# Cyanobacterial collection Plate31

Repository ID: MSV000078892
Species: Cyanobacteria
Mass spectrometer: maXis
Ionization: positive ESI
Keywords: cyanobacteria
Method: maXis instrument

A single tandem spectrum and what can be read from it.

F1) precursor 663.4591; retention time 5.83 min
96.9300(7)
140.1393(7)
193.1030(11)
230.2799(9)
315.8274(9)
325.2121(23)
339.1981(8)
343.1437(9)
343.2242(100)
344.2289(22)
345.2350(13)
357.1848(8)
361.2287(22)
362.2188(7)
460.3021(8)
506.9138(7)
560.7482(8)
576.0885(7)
Composition C40H64NaO6+; not identified further. Confidence 0.94.
